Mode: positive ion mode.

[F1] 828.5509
abundant (above 50% of base peak): 184.073 [C5H15NO4P+]. low abundance (below 15%): 86.096 [C5H12N+] 124.999 380.316 [C23H42NO3+] 439.390.
ID: PC 40:9, C48H78NO8P, [M+H]+; phosphatidylcholine by its class-specific fragments. Retention 1186 s.

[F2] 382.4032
abundant (above 50% of base peak): 382.405 [C25H52NO+ precursor]. less abundant (15-50%): 312.327 [C20H42NO+ loss of C5H10] 380.389. low abundance (below 15%): 88.111 [C5H14N+].
ID: Composition C25H52NO+; not identified further. Retention 1198 s.
Ranked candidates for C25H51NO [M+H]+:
- amylamine-C20:0, CCCCCCCCCCCCCCCCCCCC(=O)NCCCCC (0.35)
- other (0.65)

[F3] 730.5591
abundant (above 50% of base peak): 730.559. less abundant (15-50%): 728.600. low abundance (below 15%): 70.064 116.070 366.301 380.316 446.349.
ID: Not annotated. Retention 1223 s.

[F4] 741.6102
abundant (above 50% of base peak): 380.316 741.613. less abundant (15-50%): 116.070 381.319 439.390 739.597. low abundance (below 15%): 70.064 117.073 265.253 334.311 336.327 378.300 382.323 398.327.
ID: Unknown. Retention 1228 s.

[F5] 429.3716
abundant (above 50% of base peak): 165.091 [C10H13O2+] 429.372 [C29H49O2+ precursor]. less abundant (15-50%): 177.091 [C11H13O2+]. low abundance (below 15%): 81.069 95.085 [C7H11+] 135.080 [C9H11O+] 149.096 [C10H13O+] 205.123 [C13H17O2+].
ID: Composition C29H49O2+; not identified further. Likely class: Prenol lipids. Retention 1229 s.

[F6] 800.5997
abundant (above 50% of base peak): 104.106 [C5H14NO+] 800.602 [C48H82NO8+ precursor]. less abundant (15-50%): 132.102 [C6H14NO2+]. low abundance (below 15%): 178.108.
ID: Ion formula probably C48H82NO8+. Retention 1252 s.

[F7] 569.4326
abundant (above 50% of base peak): 109.101 [C8H13+]. less abundant (15-50%): 119.085 [C9H11+] 127.112 [C8H15O+] 569.433 [C40H57O2+ precursor]. low abundance (below 15%): 81.069 93.069 [C7H9+] 95.085 [C7H11+] 105.070 [C8H9+] 107.085 [C8H11+] 121.101 [C9H13+] 131.085 [C10H11+] 133.101 [C10H13+] 143.085 [C11H11+] 145.101 [C11H13+] 147.117 [C11H15+] 157.101 [C12H13+] 159.117 [C12H15+] 161.132 [C12H17+] 169.101 [C13H13+] 171.117 [C13H15+] 173.133 [C13H17+] 177.164 [C13H21+] 183.116 [C14H15+] 185.132 [C14H17+] 197.133 [C15H17+] 203.180 [C15H23+] 209.133 221.154 [C14H21O2+].
ID: Ion C40H57O2+, likely [M+H]+ of C40H56O2; structure open. Likely class: Prenol lipids. Retention 1263 s.
Ranked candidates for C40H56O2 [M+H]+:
- Zeaxanthin, CC(C=CC=C(C)C=CC1=C(C)CC(O)CC1(C)C)=CC=CC=C(C)C=CC=C(C)C=CC1=C(C)CC(O)CC1(C)C (0.30)
- CC(C=CC=C(C)C=CC1=C(C)CCCC1(C)C)=CC=CC=C(C)C=CC=C(C)C1=CC2C(C)(C)CC(O)CC2(C)O1 (0.05)
- Cryptocapsin, CC(C=CC=C(C)C=CC(=O)C1(C)CC(O)CC1(C)C)=CC=CC=C(C)C=CC=C(C)C=CC1=C(C)CCCC1(C)C (0.04)
- other (0.61)

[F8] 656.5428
abundant (above 50% of base peak): 236.149 [C10H22NO5+] 446.348 [C24H48NO6+] 656.544 [C38H74NO7+ precursor]. low abundance (below 15%): 106.049 144.102 [C7H14NO2+] 162.112 [C7H16NO3+] 308.259 [C19H34NO2+] 428.338 [C24H46NO5+].
ID: Level 3: DGTS 28:0 | C38H73NO7 | [M+H]+. Retention 1269 s.

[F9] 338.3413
abundant (above 50% of base peak): 338.342 [C22H44NO+ precursor]. less abundant (15-50%): 83.085 [C6H11+] 95.085 [C7H11+] 97.101 [C7H13+] 321.316 [C22H41O+ loss of NH3]. low abundance (below 15%): 69.068 86.060 109.101 [C8H13+] 114.091 [C6H12NO+] 135.117 [C10H15+] 149.133.
ID: C22H43NO, [M+H]+: FA 22:1 amide or an isomer (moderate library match). Class: fatty acid amide. Retention 1282 s.

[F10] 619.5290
abundant (above 50% of base peak): 289.253 [C20H33O+] 313.273 [C19H37O3+] 363.290 [C23H39O3+] 619.528 [C39H71O5+ precursor]. less abundant (15-50%): 81.069 [C6H9+] 95.084 [C7H11+] 121.101 [C9H13+] 393.971 455.992 540.006.
ID: Ion C39H71O5+, likely [M+H]+ of C39H70O5; structure open. Likely class: Glycerolipids. Retention 1334 s.

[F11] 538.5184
abundant (above 50% of base peak): 264.269 [C18H34N+]. less abundant (15-50%): 520.508 [C34H66NO2+ loss of H2O]. low abundance (below 15%): 82.064 95.085 119.085 121.101 236.238 [C16H30N+] 252.269 282.279 [C18H36NO+] 502.499 [C34H64NO+ loss of 2 H2O].
ID: [M+H]+ of Cer 18:1;O2/16:0, C34H67NO3 (rule-based lipid annotation). Retention 1344 s.

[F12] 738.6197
abundant (above 50% of base peak): 380.317 [C23H42NO3+]. less abundant (15-50%): 116.070 [C5H10NO2+] 738.624 [C44H84NO7+ precursor]. low abundance (below 15%): 70.064 144.102 236.150 265.253 [C18H33O+] 439.392.
ID: DGTS or DGTA betaine lipid; DGTS 34:1; C44H83NO7; [M+H]+. Only the total of carbons and double bonds is known. Retention 1359 s.

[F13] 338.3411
abundant (above 50% of base peak): 338.342 [C22H44NO+ precursor]. less abundant (15-50%): 83.085 [C6H11+] 97.101 [C7H13+] 321.315 [C22H41O+ loss of NH3]. low abundance (below 15%): 69.069 [C5H9+] 81.069 [C6H9+] 95.085 [C7H11+] 111.080 [C7H11O+] 121.101 [C9H13+] 125.095 [C8H13O+] 135.117 [C10H15+] 149.132 [C11H17+] 170.155 226.217.
ID: Level 3: C22H43NO | [M+H]+ | FA 22:1 amide or isomer. Compound class: fatty acid amide. Retention 1370 s.

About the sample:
Source: Acanthophora
MS platform: impact II
Preparation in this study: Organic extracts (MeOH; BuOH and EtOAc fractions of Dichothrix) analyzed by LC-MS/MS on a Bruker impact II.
Dataset: Sea Urchin Feeding studies
